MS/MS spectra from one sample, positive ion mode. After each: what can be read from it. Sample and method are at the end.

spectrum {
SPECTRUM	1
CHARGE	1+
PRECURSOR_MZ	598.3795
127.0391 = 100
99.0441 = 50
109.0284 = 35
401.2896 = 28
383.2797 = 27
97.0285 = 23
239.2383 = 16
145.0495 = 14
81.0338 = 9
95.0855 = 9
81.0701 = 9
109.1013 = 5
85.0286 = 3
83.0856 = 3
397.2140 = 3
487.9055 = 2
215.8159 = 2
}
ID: Likely formula C28H52O12 ([M+NH4]+, ion C28H56NO12+). Confidence 0.97. Elutes at 5.2 min.
Assigned peaks: 401.2896: C22H41O6+; 239.2383: C16H31O+; 145.0495: C6H9O4+; 127.0391: C6H7O3+; 109.1013: C8H13+; 109.0284: C6H5O2+; 99.0441: C5H7O2+; 97.0285: C5H5O2+; 95.0855: C7H11+; 81.0701: C6H9+; 81.0338: C5H5O+

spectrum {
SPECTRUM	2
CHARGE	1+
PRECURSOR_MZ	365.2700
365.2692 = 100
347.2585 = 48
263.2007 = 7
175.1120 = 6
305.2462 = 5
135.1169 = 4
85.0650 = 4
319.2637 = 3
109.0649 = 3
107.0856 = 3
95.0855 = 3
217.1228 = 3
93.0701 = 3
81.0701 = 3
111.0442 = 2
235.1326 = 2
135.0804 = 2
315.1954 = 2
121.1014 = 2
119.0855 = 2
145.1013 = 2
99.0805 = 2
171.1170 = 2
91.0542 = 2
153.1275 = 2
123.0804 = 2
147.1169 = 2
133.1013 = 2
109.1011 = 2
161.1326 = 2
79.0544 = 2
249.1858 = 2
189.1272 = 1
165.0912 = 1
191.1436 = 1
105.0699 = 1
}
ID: Ion formula C22H37O4+; adduct and structure open. Confidence 0.99. Elutes at 5.2 min.
Assigned peaks: 365.2692: C22H37O4+ (precursor); 347.2585: C22H35O3+; 319.2637: C21H35O2+; 305.2462: C20H33O2+; 263.2007: C17H27O2+; 235.1326: C14H19O3+; 175.1120: C12H15O+; 145.1013: C11H13+; 135.1169: C10H15+; 135.0804: C9H11O+; 119.0855: C9H11+; 111.0442: C6H7O2+; 109.0649: C7H9O+; 107.0856: C8H11+; 99.0805: C6H11O+; 95.0855: C7H11+; 93.0701: C7H9+; 85.0650: C5H9O+; 81.0701: C6H9+

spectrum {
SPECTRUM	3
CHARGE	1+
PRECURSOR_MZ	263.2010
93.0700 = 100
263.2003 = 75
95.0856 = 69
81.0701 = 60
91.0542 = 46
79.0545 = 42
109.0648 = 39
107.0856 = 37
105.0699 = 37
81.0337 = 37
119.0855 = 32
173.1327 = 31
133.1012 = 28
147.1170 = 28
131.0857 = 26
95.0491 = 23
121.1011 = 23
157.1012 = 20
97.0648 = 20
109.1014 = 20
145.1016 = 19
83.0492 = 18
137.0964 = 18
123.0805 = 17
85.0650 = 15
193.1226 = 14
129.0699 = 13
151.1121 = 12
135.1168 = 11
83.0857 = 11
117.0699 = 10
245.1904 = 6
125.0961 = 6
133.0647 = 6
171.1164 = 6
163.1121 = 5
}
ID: Ion formula C17H27O2+; adduct and structure open. Confidence 1.00. Elutes at 5.2 min.
Assigned peaks: 263.2003: C17H27O2+ (precursor); 245.1904: C17H25O+; 193.1226: C12H17O2+; 173.1327: C13H17+; 163.1121: C11H15O+; 151.1121: C10H15O+; 147.1170: C11H15+; 145.1016: C11H13+; 137.0964: C9H13O+; 135.1168: C10H15+; 133.1012: C10H13+; 133.0647: C9H9O+; 131.0857: C10H11+; 129.0699: C10H9+; 125.0961: C8H13O+; 123.0805: C8H11O+; 119.0855: C9H11+; 117.0699: C9H9+; 109.1014: C8H13+; 109.0648: C7H9O+; 107.0856: C8H11+; 105.0699: C8H9+; 97.0648: C6H9O+; 95.0856: C7H11+; 95.0491: C6H7O+; 93.0700: C7H9+; 91.0542: C7H7+; 85.0650: C5H9O+; 83.0857: C6H11+; 83.0492: C5H7O+; 81.0701: C6H9+; 81.0337: C5H5O+; 79.0545: C6H7+

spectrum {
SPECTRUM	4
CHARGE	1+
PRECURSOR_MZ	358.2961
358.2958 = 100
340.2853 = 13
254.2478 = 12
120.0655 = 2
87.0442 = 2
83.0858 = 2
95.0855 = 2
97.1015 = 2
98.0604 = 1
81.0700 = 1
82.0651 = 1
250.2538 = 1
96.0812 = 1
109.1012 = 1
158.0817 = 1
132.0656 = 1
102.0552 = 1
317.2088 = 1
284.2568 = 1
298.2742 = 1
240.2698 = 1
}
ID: Ion formula C20H40NO4+; adduct and structure open. Confidence 0.95. Elutes at 5.2 min.
Assigned peaks: 358.2958: C20H40NO4+ (precursor); 340.2853: C20H38NO3+; 298.2742: C18H36NO2+; 254.2478: C16H32NO+; 250.2538: C17H32N+; 240.2698: C16H34N+; 158.0817: C7H12NO3+; 132.0656: C5H10NO3+; 120.0655: C4H10NO3+; 109.1012: C8H13+; 102.0552: C4H8NO2+; 98.0604: C5H8NO+; 97.1015: C7H13+; 96.0812: C6H10N+; 95.0855: C7H11+; 87.0442: C4H7O2+; 83.0858: C6H11+; 82.0651: C5H8N+; 81.0700: C6H9+

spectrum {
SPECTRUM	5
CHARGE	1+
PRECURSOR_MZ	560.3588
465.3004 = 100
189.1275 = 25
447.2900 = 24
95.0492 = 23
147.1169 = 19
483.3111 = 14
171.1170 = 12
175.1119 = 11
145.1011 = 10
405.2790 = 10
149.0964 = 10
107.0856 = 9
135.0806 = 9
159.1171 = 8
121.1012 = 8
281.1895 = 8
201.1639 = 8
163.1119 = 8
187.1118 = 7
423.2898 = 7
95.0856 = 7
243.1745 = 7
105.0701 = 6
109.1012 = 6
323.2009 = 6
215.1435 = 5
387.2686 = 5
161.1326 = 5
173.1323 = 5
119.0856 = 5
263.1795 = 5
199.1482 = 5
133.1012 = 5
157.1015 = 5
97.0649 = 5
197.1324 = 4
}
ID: Likely formula C32H46O7 ([M+NH4]+, ion C32H50NO7+). Confidence 0.99. Elutes at 5.2 min.
Assigned peaks: 483.3111: C30H43O5+; 465.3004: C30H41O4+; 447.2900: C30H39O3+; 423.2898: C28H39O3+; 323.2009: C22H27O2+; 281.1895: C20H25O+; 263.1795: C20H23+; 243.1745: C17H23O+; 215.1435: C15H19O+; 201.1639: C15H21+; 199.1482: C15H19+; 197.1324: C15H17+; 189.1275: C13H17O+; 187.1118: C13H15O+; 175.1119: C12H15O+; 173.1323: C13H17+; 171.1170: C13H15+; 163.1119: C11H15O+; 161.1326: C12H17+; 159.1171: C12H15+; 157.1015: C12H13+; 149.0964: C10H13O+; 147.1169: C11H15+; 145.1011: C11H13+; 135.0806: C9H11O+; 133.1012: C10H13+; 119.0856: C9H11+; 109.1012: C8H13+; 107.0856: C8H11+; 105.0701: C8H9+; 97.0649: C6H9O+; 95.0856: C7H11+; 95.0492: C6H7O+
Chance of each structure for C32H46O7 [M+NH4]+: CC(=O)OC(C)(C)C=CC(=O)C(C)(O)C1C(O)CC2(C)C3CC=C4C(C=C(O)CC4(C)C)C3(C)C(=O)CC12C: 0.09; 16-deoxycucurbitacin B, CC(=O)OC(C)(C)C=CC(=O)C(C)(O)C1CCC2(C)C3CC=C4C(CC(O)C(=O)C4(C)C)C3(C)C(=O)CC12C: 0.04; CC(=O)OC(C)(C)C=CC(=O)C(C)C1C(O)CC2(C)C3CC=C4C(CC(O)C(=O)C4(C)C)C3(C)C(=O)CC12C (in silico): 0.03; not listed: 0.84

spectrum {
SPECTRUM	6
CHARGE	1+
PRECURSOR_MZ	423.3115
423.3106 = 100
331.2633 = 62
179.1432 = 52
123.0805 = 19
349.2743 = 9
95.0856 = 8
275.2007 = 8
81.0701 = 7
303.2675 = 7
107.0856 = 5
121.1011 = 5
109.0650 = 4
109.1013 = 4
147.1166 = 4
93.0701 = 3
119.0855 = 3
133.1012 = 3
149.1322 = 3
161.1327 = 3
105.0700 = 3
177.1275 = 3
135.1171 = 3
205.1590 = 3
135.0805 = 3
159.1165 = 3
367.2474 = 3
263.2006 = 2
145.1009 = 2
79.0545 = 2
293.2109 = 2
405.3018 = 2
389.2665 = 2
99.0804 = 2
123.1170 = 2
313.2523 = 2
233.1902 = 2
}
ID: Ion formula C25H43O5+; adduct and structure open. Confidence 0.97. Elutes at 5.2 min.
Assigned peaks: 423.3106: C25H43O5+ (precursor); 367.2474: C21H35O5+; 349.2743: C22H37O3+; 331.2633: C22H35O2+; 303.2675: C21H35O+; 275.2007: C18H27O2+; 205.1590: C14H21O+; 179.1432: C12H19O+; 177.1275: C12H17O+; 161.1327: C12H17+; 159.1165: C12H15+; 149.1322: C11H17+; 147.1166: C11H15+; 135.1171: C10H15+; 135.0805: C9H11O+; 133.1012: C10H13+; 123.0805: C8H11O+; 119.0855: C9H11+; 109.1013: C8H13+; 109.0650: C7H9O+; 107.0856: C8H11+; 105.0700: C8H9+; 95.0856: C7H11+; 93.0701: C7H9+; 81.0701: C6H9+

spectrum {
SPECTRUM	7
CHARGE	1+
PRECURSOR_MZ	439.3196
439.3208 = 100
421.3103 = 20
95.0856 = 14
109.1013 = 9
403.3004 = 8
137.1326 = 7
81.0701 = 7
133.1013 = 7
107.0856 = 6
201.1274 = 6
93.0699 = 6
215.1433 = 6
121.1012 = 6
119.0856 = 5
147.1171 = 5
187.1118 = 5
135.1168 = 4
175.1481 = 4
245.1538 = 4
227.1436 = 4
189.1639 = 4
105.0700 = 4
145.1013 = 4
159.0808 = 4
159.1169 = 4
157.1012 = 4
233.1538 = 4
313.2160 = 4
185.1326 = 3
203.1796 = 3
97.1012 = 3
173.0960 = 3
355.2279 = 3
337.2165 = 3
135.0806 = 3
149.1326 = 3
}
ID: Ion formula C29H43O3+; adduct and structure open. Confidence 1.00. Elutes at 5.3 min.
Assigned peaks: 439.3208: C29H43O3+ (precursor); 421.3103: C29H41O2+; 403.3004: C29H39O+; 355.2279: C23H31O3+; 337.2165: C23H29O2+; 313.2160: C21H29O2+; 245.1538: C16H21O2+; 233.1538: C15H21O2+; 227.1436: C16H19O+; 215.1433: C15H19O+; 203.1796: C15H23+; 201.1274: C14H17O+; 189.1639: C14H21+; 187.1118: C13H15O+; 185.1326: C14H17+; 175.1481: C13H19+; 173.0960: C12H13O+; 159.1169: C12H15+; 159.0808: C11H11O+; 157.1012: C12H13+; 149.1326: C11H17+; 147.1171: C11H15+; 145.1013: C11H13+; 137.1326: C10H17+; 135.1168: C10H15+; 135.0806: C9H11O+; 133.1013: C10H13+; 119.0856: C9H11+; 109.1013: C8H13+; 107.0856: C8H11+; 105.0700: C8H9+; 97.1012: C7H13+; 95.0856: C7H11+; 93.0699: C7H9+; 81.0701: C6H9+

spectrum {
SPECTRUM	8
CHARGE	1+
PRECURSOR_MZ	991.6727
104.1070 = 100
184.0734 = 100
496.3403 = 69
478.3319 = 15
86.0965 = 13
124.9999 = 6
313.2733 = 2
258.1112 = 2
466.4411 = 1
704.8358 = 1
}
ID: Ion formula C48H101N2O14P2+; adduct and structure open. Confidence 0.98. Elutes at 5.1 min.
Assigned peaks: 184.0734: C5H15NO4P+; 124.9999: C2H6O4P+; 104.1070: C5H14NO+; 86.0965: C5H12N+

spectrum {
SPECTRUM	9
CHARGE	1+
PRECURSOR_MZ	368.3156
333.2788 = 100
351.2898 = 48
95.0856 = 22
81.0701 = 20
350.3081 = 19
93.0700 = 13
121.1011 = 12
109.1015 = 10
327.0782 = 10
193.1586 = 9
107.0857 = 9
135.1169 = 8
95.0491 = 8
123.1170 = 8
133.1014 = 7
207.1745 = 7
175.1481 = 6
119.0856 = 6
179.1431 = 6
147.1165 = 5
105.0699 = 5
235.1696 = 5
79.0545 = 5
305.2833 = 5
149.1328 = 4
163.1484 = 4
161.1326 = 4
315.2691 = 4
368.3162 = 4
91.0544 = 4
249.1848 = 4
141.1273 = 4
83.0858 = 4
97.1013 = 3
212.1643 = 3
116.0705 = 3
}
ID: Likely formula C22H38O3 ([M+NH4]+, ion C22H42NO3+). Confidence 0.97. Elutes at 5.2 min.
Assigned peaks: 368.3162: C22H42NO3+ (precursor); 351.2898: C22H39O3+; 333.2788: C22H37O2+; 315.2691: C22H35O+; 305.2833: C21H37O+; 207.1745: C14H23O+; 193.1586: C13H21O+; 179.1431: C12H19O+; 175.1481: C13H19+; 163.1484: C12H19+; 161.1326: C12H17+; 149.1328: C11H17+; 147.1165: C11H15+; 135.1169: C10H15+; 133.1014: C10H13+; 123.1170: C9H15+; 119.0856: C9H11+; 109.1015: C8H13+; 107.0857: C8H11+; 105.0699: C8H9+; 95.0856: C7H11+; 95.0491: C6H7O+; 93.0700: C7H9+; 91.0544: C7H7+; 81.0701: C6H9+; 79.0545: C6H7+
Chance of each structure for C22H38O3 [M+NH4]+: 3,4-Dimethyl-5-pentyl-2-furanundecanoic acid, CCCCCc1oc(CCCCCCCCCCC(=O)O)c(C)c1C: 0.11; 11-(5-hexyl-4-methylfuran-2-yl)undecanoic acid, CCCCCCc1oc(CCCCCCCCCCC(=O)O)cc1C: 0.03; not listed: 0.86

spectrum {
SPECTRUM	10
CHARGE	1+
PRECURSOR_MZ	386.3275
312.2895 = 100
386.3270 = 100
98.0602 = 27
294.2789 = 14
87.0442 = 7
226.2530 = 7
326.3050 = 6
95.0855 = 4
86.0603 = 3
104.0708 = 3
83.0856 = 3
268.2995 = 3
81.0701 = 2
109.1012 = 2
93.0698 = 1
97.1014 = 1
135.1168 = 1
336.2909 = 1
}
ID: Ion formula C22H44NO4+; adduct and structure open. Confidence 1.00. Elutes at 5.3 min.
Assigned peaks: 386.3270: C22H44NO4+ (precursor); 326.3050: C20H40NO2+; 312.2895: C19H38NO2+; 294.2789: C19H36NO+; 226.2530: C15H32N+; 98.0602: C5H8NO+; 95.0855: C7H11+; 87.0442: C4H7O2+

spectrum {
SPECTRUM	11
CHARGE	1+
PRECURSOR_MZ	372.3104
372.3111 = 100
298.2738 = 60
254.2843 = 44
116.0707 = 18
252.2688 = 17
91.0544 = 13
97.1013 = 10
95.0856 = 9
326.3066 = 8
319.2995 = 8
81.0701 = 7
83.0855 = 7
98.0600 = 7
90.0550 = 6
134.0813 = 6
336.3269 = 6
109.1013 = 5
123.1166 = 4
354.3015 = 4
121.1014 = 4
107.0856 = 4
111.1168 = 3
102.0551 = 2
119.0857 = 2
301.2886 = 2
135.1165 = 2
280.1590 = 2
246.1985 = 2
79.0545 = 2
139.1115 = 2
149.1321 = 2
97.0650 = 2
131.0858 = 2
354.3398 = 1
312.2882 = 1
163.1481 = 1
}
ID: Ion formula C21H42NO4+; adduct and structure open. Confidence 0.99. Elutes at 5.2 min.
Assigned peaks: 372.3111: C21H42NO4+ (precursor); 354.3015: C21H40NO3+; 326.3066: C20H40NO2+; 298.2738: C18H36NO2+; 254.2843: C17H36N+; 252.2688: C17H34N+; 134.0813: C5H12NO3+; 123.1166: C9H15+; 116.0707: C5H10NO2+; 111.1168: C8H15+; 109.1013: C8H13+; 107.0856: C8H11+; 98.0600: C5H8NO+; 97.1013: C7H13+; 95.0856: C7H11+; 91.0544: C7H7+; 90.0550: C3H8NO2+; 83.0855: C6H11+; 81.0701: C6H9+

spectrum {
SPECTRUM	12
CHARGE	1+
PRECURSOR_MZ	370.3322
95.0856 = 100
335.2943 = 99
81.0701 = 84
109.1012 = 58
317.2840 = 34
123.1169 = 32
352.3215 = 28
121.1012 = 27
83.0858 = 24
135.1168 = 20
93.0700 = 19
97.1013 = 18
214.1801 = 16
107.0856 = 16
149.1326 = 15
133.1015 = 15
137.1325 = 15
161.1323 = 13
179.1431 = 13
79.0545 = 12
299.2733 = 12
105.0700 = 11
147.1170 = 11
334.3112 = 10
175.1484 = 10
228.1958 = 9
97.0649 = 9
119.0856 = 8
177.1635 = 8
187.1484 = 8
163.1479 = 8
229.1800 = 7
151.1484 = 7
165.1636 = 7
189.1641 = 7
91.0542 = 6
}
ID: Likely formula C22H43NO3 ([M+H]+, ion C22H44NO3+). Confidence 0.80. Elutes at 5.3 min.
Assigned peaks: 352.3215: C22H42NO2+; 335.2943: C22H39O2+; 334.3112: C22H40NO+; 317.2840: C22H37O+; 299.2733: C22H35+; 229.1800: C13H25O3+; 228.1958: C13H26NO2+; 214.1801: C12H24NO2+; 189.1641: C14H21+; 187.1484: C14H19+; 179.1431: C12H19O+; 177.1635: C13H21+; 175.1484: C13H19+; 165.1636: C12H21+; 163.1479: C12H19+; 161.1323: C12H17+; 151.1484: C11H19+; 149.1326: C11H17+; 147.1170: C11H15+; 137.1325: C10H17+; 135.1168: C10H15+; 133.1015: C10H13+; 123.1169: C9H15+; 119.0856: C9H11+; 109.1012: C8H13+; 107.0856: C8H11+; 105.0700: C8H9+; 97.1013: C7H13+; 97.0649: C6H9O+; 95.0856: C7H11+; 93.0700: C7H9+; 91.0542: C7H7+; 83.0858: C6H11+; 81.0701: C6H9+; 79.0545: C6H7+

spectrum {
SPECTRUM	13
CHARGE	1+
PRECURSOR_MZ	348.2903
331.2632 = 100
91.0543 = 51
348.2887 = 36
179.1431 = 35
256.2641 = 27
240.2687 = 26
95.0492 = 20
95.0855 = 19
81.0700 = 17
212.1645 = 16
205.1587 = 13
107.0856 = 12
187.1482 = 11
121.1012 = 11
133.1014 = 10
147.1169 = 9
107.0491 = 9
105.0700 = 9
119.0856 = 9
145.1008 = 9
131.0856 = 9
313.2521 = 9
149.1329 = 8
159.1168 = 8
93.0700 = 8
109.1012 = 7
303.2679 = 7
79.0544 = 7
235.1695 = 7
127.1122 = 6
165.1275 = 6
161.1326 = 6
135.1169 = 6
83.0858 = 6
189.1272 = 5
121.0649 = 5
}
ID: Ion formula C22H38NO2+; adduct and structure open. Confidence 0.99. Elutes at 5.3 min.
Assigned peaks: 348.2887: C22H38NO2+ (precursor); 331.2632: C22H35O2+; 313.2521: C22H33O+; 303.2679: C21H35O+; 256.2641: C16H34NO+; 240.2687: C16H34N+; 235.1695: C15H23O2+; 212.1645: C12H22NO2+; 205.1587: C14H21O+; 189.1272: C13H17O+; 187.1482: C14H19+; 179.1431: C12H19O+; 165.1275: C11H17O+; 161.1326: C12H17+; 159.1168: C12H15+; 149.1329: C11H17+; 147.1169: C11H15+; 145.1008: C11H13+; 135.1169: C10H15+; 133.1014: C10H13+; 131.0856: C10H11+; 127.1122: C8H15O+; 121.0649: C8H9O+; 119.0856: C9H11+; 109.1012: C8H13+; 107.0856: C8H11+; 107.0491: C7H7O+; 105.0700: C8H9+; 95.0855: C7H11+; 95.0492: C6H7O+; 93.0700: C7H9+; 91.0543: C7H7+; 83.0858: C6H11+; 81.0700: C6H9+; 79.0544: C6H7+

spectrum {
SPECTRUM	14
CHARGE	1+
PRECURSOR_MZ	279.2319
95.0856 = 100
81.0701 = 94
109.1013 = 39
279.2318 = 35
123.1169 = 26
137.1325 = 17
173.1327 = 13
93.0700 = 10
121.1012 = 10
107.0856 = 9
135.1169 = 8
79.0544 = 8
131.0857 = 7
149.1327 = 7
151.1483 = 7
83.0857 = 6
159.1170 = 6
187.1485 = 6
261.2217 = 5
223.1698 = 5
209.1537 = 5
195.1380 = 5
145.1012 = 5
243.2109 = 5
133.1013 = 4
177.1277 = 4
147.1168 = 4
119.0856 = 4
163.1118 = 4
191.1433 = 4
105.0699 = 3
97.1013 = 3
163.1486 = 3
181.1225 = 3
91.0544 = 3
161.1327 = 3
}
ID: Lipid FA 18:3 (C18H30O2, [M+H]+), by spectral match. Elutes at 5.2 min.
Assigned peaks: 279.2318: C18H31O2+ (precursor); 261.2217: C18H29O+; 243.2109: C18H27+; 223.1698: C14H23O2+; 209.1537: C13H21O2+; 195.1380: C12H19O2+; 191.1433: C13H19O+; 181.1225: C11H17O2+; 177.1277: C12H17O+; 163.1486: C12H19+; 163.1118: C11H15O+; 161.1327: C12H17+; 151.1483: C11H19+; 149.1327: C11H17+; 147.1168: C11H15+; 145.1012: C11H13+; 137.1325: C10H17+; 135.1169: C10H15+; 133.1013: C10H13+; 131.0857: C10H11+; 123.1169: C9H15+; 119.0856: C9H11+; 109.1013: C8H13+; 107.0856: C8H11+; 105.0699: C8H9+; 97.1013: C7H13+; 95.0856: C7H11+; 93.0700: C7H9+; 91.0544: C7H7+; 83.0857: C6H11+; 81.0701: C6H9+; 79.0544: C6H7+

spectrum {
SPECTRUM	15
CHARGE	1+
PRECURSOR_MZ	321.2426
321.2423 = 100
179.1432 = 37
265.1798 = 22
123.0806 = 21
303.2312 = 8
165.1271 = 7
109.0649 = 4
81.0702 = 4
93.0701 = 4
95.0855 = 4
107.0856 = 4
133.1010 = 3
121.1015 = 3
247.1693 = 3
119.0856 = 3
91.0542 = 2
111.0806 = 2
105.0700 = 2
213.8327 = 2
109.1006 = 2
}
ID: Ion formula C20H33O3+; adduct and structure open. Confidence 1.00. Elutes at 5.2 min.
Assigned peaks: 321.2423: C20H33O3+ (precursor); 303.2312: C20H31O2+; 265.1798: C16H25O3+; 247.1693: C16H23O2+; 179.1432: C12H19O+; 165.1271: C11H17O+; 133.1010: C10H13+; 123.0806: C8H11O+; 119.0856: C9H11+; 111.0806: C7H11O+; 109.1006: C8H13+; 109.0649: C7H9O+; 107.0856: C8H11+; 105.0700: C8H9+; 95.0855: C7H11+; 93.0701: C7H9+; 91.0542: C7H7+; 81.0702: C6H9+

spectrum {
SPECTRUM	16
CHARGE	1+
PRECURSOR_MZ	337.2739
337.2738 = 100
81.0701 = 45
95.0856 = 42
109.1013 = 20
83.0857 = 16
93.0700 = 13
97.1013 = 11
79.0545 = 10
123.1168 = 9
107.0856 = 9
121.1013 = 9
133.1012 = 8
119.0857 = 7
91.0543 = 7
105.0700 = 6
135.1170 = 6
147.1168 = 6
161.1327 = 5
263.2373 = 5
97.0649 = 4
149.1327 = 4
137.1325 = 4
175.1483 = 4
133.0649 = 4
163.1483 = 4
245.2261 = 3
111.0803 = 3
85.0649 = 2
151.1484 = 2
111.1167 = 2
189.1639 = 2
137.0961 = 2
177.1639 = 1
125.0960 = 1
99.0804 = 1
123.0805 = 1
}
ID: Ion formula C21H37O3+; adduct and structure open. Confidence 1.00. Elutes at 5.2 min.
Assigned peaks: 337.2738: C21H37O3+ (precursor); 263.2373: C18H31O+; 245.2261: C18H29+; 189.1639: C14H21+; 175.1483: C13H19+; 163.1483: C12H19+; 161.1327: C12H17+; 151.1484: C11H19+; 149.1327: C11H17+; 147.1168: C11H15+; 137.1325: C10H17+; 135.1170: C10H15+; 133.1012: C10H13+; 133.0649: C9H9O+; 123.1168: C9H15+; 119.0857: C9H11+; 111.1167: C8H15+; 111.0803: C7H11O+; 109.1013: C8H13+; 107.0856: C8H11+; 105.0700: C8H9+; 97.1013: C7H13+; 97.0649: C6H9O+; 95.0856: C7H11+; 93.0700: C7H9+; 91.0543: C7H7+; 85.0649: C5H9O+; 83.0857: C6H11+; 81.0701: C6H9+; 79.0545: C6H7+

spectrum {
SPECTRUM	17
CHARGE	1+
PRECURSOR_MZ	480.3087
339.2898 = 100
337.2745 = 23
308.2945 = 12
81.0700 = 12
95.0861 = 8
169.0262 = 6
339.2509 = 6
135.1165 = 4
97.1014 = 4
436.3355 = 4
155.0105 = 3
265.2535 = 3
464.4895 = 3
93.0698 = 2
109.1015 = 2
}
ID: [M+H]+ of LPE 18:1, C23H46NO7P (rule-based lipid annotation). Elutes at 5.2 min.
Assigned peaks: 339.2898: C21H39O3+; 337.2745: C21H37O3+; 308.2945: C20H38NO+; 169.0262: C4H10O5P+; 135.1165: C10H15+; 95.0861: C7H11+; 81.0700: C6H9+

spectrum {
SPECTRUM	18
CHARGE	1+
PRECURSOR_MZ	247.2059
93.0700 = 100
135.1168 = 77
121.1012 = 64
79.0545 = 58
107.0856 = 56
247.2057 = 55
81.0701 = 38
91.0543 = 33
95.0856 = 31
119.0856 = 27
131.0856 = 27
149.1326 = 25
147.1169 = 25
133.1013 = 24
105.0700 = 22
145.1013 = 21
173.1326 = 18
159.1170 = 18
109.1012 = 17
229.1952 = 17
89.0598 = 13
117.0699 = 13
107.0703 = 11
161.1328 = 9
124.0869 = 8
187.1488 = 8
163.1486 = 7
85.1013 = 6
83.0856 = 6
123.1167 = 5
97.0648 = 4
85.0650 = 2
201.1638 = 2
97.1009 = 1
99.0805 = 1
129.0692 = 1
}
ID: Ion formula C17H27O+; adduct and structure open. Confidence 1.00. Elutes at 5.2 min.
Assigned peaks: 247.2057: C17H27O+ (precursor); 229.1952: C17H25+; 187.1488: C14H19+; 173.1326: C13H17+; 163.1486: C12H19+; 161.1328: C12H17+; 159.1170: C12H15+; 149.1326: C11H17+; 147.1169: C11H15+; 145.1013: C11H13+; 135.1168: C10H15+; 133.1013: C10H13+; 131.0856: C10H11+; 123.1167: C9H15+; 119.0856: C9H11+; 117.0699: C9H9+; 109.1012: C8H13+; 107.0856: C8H11+; 105.0700: C8H9+; 97.0648: C6H9O+; 95.0856: C7H11+; 93.0700: C7H9+; 91.0543: C7H7+; 85.1013: C6H13+; 83.0856: C6H11+; 81.0701: C6H9+; 79.0545: C6H7+

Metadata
Species: Cucumis melo
MS platform: Q Exactive
Time: 5 days
Material: root, start section
Study: bacterized roots
